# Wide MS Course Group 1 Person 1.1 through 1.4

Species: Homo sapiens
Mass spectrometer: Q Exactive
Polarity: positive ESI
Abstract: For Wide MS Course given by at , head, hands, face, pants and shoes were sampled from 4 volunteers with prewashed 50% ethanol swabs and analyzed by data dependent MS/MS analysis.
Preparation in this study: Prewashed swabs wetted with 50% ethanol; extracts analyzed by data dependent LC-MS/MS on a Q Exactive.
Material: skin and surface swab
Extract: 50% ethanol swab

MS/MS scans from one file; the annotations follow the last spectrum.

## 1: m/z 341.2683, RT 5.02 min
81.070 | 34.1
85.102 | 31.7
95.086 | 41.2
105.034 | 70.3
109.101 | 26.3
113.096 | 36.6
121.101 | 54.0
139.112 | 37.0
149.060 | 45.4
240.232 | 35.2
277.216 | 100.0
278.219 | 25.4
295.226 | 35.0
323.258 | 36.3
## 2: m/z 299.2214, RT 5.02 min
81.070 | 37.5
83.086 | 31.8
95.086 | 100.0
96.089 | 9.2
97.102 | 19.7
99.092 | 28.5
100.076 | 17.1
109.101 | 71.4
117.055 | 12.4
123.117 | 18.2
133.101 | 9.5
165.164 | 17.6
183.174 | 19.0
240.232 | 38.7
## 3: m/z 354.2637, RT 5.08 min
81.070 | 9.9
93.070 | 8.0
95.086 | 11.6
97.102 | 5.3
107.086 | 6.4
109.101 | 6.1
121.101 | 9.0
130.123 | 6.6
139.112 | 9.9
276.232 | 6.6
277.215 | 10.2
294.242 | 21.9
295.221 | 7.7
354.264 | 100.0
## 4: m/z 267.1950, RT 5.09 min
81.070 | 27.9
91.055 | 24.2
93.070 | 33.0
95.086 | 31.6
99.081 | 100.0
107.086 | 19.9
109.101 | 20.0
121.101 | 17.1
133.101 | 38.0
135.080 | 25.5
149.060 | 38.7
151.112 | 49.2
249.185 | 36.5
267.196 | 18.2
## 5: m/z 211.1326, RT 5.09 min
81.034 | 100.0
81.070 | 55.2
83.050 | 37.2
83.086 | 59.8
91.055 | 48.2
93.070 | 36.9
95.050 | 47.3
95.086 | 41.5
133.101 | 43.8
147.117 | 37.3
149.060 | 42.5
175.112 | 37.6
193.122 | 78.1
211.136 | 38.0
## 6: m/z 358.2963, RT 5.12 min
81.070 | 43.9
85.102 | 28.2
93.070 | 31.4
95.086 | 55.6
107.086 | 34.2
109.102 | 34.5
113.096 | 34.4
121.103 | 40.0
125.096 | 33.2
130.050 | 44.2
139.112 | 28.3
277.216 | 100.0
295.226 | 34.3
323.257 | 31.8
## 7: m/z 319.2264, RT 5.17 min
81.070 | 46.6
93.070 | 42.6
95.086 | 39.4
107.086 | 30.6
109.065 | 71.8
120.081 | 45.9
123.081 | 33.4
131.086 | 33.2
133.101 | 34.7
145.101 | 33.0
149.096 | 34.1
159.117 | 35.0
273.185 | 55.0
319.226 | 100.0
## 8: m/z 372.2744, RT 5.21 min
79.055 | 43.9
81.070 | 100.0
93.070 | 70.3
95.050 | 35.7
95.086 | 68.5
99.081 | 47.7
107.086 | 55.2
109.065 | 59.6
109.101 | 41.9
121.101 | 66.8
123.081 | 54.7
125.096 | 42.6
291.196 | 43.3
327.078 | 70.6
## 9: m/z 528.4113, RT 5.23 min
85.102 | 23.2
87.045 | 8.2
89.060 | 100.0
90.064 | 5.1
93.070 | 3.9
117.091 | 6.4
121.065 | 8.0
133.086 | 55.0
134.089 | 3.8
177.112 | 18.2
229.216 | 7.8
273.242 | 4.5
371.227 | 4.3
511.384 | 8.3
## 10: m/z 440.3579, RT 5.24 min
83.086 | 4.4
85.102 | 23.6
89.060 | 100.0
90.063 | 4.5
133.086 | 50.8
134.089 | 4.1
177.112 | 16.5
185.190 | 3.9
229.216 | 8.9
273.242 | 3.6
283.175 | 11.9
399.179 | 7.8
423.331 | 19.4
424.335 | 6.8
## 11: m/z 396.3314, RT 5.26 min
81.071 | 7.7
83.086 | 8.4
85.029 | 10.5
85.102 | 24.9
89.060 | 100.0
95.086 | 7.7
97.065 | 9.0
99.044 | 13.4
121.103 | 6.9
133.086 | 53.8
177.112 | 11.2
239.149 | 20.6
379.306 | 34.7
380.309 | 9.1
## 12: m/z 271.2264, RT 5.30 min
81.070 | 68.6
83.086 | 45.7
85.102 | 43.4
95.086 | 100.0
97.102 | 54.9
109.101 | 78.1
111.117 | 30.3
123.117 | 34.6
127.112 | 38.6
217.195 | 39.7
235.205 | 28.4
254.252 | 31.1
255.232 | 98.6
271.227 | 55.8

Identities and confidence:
1 (341.2683): Ion C20H37O4+, likely [M+H]+ of C20H36O4; structure open.
Fragment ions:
- 323.258 C20H35O3+
- 295.226 C18H31O3+
- 277.216 C18H29O2+
- 149.060 C9H9O2+
- 139.112 C9H15O+
- 121.101 C9H13+
- 113.096 C7H13O+
- 109.101 C8H13+
- 105.034 C7H5O+
- 95.086 C7H11+
- 85.102 C6H13+
- 81.070 C6H9+
2 (299.2214): Composition C17H31O4+; not identified further.
Fragment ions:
- 183.174 C12H23O+
- 165.164 C12H21+
- 133.101 C10H13+
- 123.117 C9H15+
- 117.055 C5H9O3+
- 109.101 C8H13+
- 97.102 C7H13+
- 95.086 C7H11+
- 83.086 C6H11+
- 81.070 C6H9+
3 (354.2637): Composition C20H36NO4+; not identified further. Confidence 0.97.
Fragment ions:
- 354.264 C20H36NO4+ (precursor)
- 294.242 C18H32NO2+
- 276.232 C18H30NO+
- 139.112 C9H15O+
- 130.123 C7H16NO+
- 121.101 C9H13+
- 109.101 C8H13+
- 107.086 C8H11+
- 97.102 C7H13+
- 95.086 C7H11+
- 93.070 C7H9+
- 81.070 C6H9+
4 (267.1950): Ion C16H27O3+, likely [M+H]+ of C16H26O3; structure open.
Ranked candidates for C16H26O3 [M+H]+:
- 9-(5-propylfuran-2-yl)nonanoic acid, CCCc1ccc(CCCCCCCCC(=O)O)o1 0.23
- 5-Butyl-2-furanoctanoic acid, CCCCc1ccc(CCCCCCCC(=O)O)o1 0.13
- not listed 0.64
Fragment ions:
- 267.196 C16H27O3+ (precursor)
- 249.185 C16H25O2+
- 151.112 C10H15O+
- 135.080 C9H11O+
- 133.101 C10H13+
- 121.101 C9H13+
- 109.101 C8H13+
- 107.086 C8H11+
- 99.081 C6H11O+
- 95.086 C7H11+
- 93.070 C7H9+
- 91.055 C7H7+
- 81.070 C6H9+
5 (211.1326): Level 3: related to the [M+H-H2O]+ ion of Brassylic acid, O=C(O)CCCCCCCCCCCC(=O)O, with -CH4 (-16.0313 Da). That gives C12H19O3+. The formula is firmer than the structure.
Fragment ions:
- 193.122 C12H17O2+
- 175.112 C12H15O+
- 147.117 C11H15+
- 133.101 C10H13+
- 95.086 C7H11+
- 95.050 C6H7O+
- 93.070 C7H9+
- 91.055 C7H7+
- 83.086 C6H11+
- 83.050 C5H7O+
- 81.070 C6H9+
- 81.034 C5H5O+
6 (358.2963): Composition C20H40NO4+; not identified further.
Fragment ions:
- 323.257 C20H35O3+
- 295.226 C18H31O3+
- 277.216 C18H29O2+
- 139.112 C9H15O+
- 125.096 C8H13O+
- 113.096 C7H13O+
- 109.102 C8H13+
- 107.086 C8H11+
- 95.086 C7H11+
- 93.070 C7H9+
- 85.102 C6H13+
- 81.070 C6H9+
7 (319.2264): Formula only (level 4): C20H30O3, [M+H]+.
Fragment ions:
- 319.226 C20H31O3+ (precursor)
- 273.185 C18H25O2+
- 159.117 C12H15+
- 149.096 C10H13O+
- 145.101 C11H13+
- 133.101 C10H13+
- 131.086 C10H11+
- 109.065 C7H9O+
- 107.086 C8H11+
- 95.086 C7H11+
- 93.070 C7H9+
- 81.070 C6H9+
8 (372.2744): Composition C20H38NO5+; not identified further.
Fragment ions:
- 291.196 C18H27O3+
- 125.096 C8H13O+
- 121.101 C9H13+
- 109.101 C8H13+
- 109.065 C7H9O+
- 107.086 C8H11+
- 99.081 C6H11O+
- 95.086 C7H11+
- 95.050 C6H7O+
- 93.070 C7H9+
- 81.070 C6H9+
- 79.055 C6H7+
9 (528.4113): Ion C26H58NO9+, likely [M+NH4]+ of C26H54O9; structure open. Confidence 0.99.
Ranked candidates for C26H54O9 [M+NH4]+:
- CCCCCCCCCCOCCOCCOCCOCCOCCOCCOCCOCCO 0.46
- CC(C)CCCCCCCOCCOCCOCCOCCOCCOCCOCCOCCO 0.05
- not listed 0.49
Fragment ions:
- 511.384 C26H55O9+
- 371.227 C16H35O9+
- 273.242 C16H33O3+
- 229.216 C14H29O2+
- 177.112 C8H17O4+
- 133.086 C6H13O3+
- 121.065 C8H9O+
- 117.091 C6H13O2+
- 89.060 C4H9O2+
- 87.045 C4H7O2+
- 85.102 C6H13+
10 (440.3579): Ion C22H50NO7+, likely [M+NH4]+ of C22H46O7; structure open. Class: Organooxygen compounds. Confidence 0.99.
Ranked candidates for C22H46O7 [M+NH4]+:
- CCCCCCCCCCOCCOCCOCCOCCOCCOCCO 0.45
- CC(C)CCCCCCCOCCOCCOCCOCCOCCOCCO 0.06
- not listed 0.49
Fragment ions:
- 423.331 C22H47O7+
- 283.175 C12H27O7+
- 229.216 C14H29O2+
- 177.112 C8H17O4+
- 133.086 C6H13O3+
- 89.060 C4H9O2+
- 85.102 C6H13+
- 83.086 C6H11+
11 (396.3314): Ion C20H46NO6+, likely [M+NH4]+ of C20H42O6; structure open. Class: Organooxygen compounds. Confidence 0.93.
Ranked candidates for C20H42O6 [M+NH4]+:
- 2-[2-[2-[2-(2-decoxyethoxy)ethoxy]ethoxy]ethoxy]ethanol, CCCCCCCCCCOCCOCCOCCOCCOCCO 0.52
- CCCCC(C)CCCCOCCOCCOCCOCCOCCO 0.06
- CCCCCCC(C)CCOCCOCCOCCOCCOCCO 0.05
- CC(C)CCCCCCCOCCOCCOCCOCCOCCO 0.04
- CCCCCC(C)CCCOCCOCCOCCOCCOCCO 0.04
- not listed 0.29
Fragment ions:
- 379.306 C20H43O6+
- 239.149 C10H23O6+
- 177.112 C8H17O4+
- 133.086 C6H13O3+
- 99.044 C5H7O2+
- 97.065 C6H9O+
- 95.086 C7H11+
- 89.060 C4H9O2+
- 85.102 C6H13+
- 85.029 C4H5O2+
- 83.086 C6H11+
- 81.071 C6H9+
12 (271.2264): Ion C16H31O3+, likely [M+H]+ of C16H30O3; structure open. Confidence 0.91.
Fragment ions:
- 271.227 C16H31O3+ (precursor)
- 235.205 C16H27O+
- 217.195 C16H25+
- 127.112 C8H15O+
- 123.117 C9H15+
- 111.117 C8H15+
- 109.101 C8H13+
- 97.102 C7H13+
- 95.086 C7H11+
- 85.102 C6H13+
- 83.086 C6H11+
- 81.070 C6H9+
